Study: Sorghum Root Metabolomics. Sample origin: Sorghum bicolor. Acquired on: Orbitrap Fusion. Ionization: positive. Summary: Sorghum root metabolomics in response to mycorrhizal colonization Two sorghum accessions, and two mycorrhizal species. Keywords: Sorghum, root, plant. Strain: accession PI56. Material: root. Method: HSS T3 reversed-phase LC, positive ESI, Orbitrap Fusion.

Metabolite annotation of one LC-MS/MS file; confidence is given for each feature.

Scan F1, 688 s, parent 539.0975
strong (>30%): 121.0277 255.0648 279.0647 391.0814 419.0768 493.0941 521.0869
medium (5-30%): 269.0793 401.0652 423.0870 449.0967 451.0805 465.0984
Ion C30H19O10+, likely [M+H]+ of C30H18O10; structure open. Confidence 0.91.
Fragment ions: 121.0277: C7H5O2+; 255.0648: C15H11O4+; 279.0647: C17H11O4+; 401.0652: C23H13O7+; 451.0805: C27H15O7+

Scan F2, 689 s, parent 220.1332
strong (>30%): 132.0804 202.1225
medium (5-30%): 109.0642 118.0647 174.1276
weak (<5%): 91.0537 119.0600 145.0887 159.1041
Ion C13H18NO2+, likely [M+H]+ of C13H17NO2; structure open. Confidence 0.99.
Fragment ions: 91.0537: C7H7+; 109.0642: C7H9O+; 118.0647: C8H8N+; 132.0804: C9H10N+; 174.1276: C12H16N+; 202.1225: C13H16NO+

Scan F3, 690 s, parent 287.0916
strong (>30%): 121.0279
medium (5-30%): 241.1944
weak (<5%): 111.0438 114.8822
Ion C16H15O5+, likely [M+H]+ of C16H14O5; structure open. Confidence 0.90.
Fragment ions: 121.0279: C7H5O2+
Candidates for C16H14O5 [M+H]+, with the chance of each: Guacetisal, COc1ccccc1OC(=O)c1ccccc1OC(C)=O 0.18; licochalcone B, COc1c(C=CC(=O)c2ccc(O)cc2)ccc(O)c1O 0.04; (2-ethoxycarbonylphenyl) 2-hydroxybenzoate, CCOC(=O)c1ccccc1OC(=O)c1ccccc1O 0.03; other 0.75

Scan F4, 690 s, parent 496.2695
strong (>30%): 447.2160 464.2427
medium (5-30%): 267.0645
Level 4: C29H38NO6+.
Fragment ions: 267.0645: C16H11O4+; 447.2160: C28H31O5+; 464.2427: C28H34NO5+

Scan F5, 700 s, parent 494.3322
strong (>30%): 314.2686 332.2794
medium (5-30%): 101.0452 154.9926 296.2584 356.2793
Ion C24H48NO9+, likely [M+H]+ of C24H47NO9; structure open. Confidence 0.97.
Fragment ions: 296.2584: C18H34NO2+; 314.2686: C18H36NO3+; 332.2794: C18H38NO4+; 356.2793: C20H38NO4+

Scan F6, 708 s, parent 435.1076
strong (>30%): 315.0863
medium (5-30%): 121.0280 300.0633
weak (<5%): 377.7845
Composition C24H19O8+; not identified further. Confidence 0.94.
Fragment ions: 121.0280: C7H5O2+; 315.0863: C17H15O6+

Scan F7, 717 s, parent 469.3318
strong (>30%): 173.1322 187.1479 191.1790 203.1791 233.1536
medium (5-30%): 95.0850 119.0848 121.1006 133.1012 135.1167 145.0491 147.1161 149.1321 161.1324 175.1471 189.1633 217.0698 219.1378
Composition C30H45O4+; not identified further. Class: Prenol lipids. Confidence 1.00.
Fragment ions: 95.0850: C7H11+; 119.0848: C9H11+; 121.1006: C9H13+; 133.1012: C10H13+; 135.1167: C10H15+; 145.0491: C6H9O4+; 147.1161: C11H15+; 149.1321: C11H17+; 161.1324: C12H17+; 173.1322: C13H17+; 175.1471: C13H19+; 187.1479: C14H19+; 189.1633: C14H21+; 191.1790: C14H23+; 203.1791: C15H23+; 219.1378: C14H19O2+; 233.1536: C15H21O2+

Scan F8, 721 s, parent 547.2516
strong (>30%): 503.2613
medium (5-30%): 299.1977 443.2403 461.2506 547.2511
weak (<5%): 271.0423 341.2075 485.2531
Ion C27H40NaO10+, likely [M+Na]+ of C27H40O10; structure open. Confidence 0.98.
Fragment ions: 299.1977: C18H28NaO2+; 341.2075: C20H30NaO3+; 461.2506: C24H38NaO7+; 503.2613: C26H40NaO8+; 547.2511: C27H40NaO10+ precursor
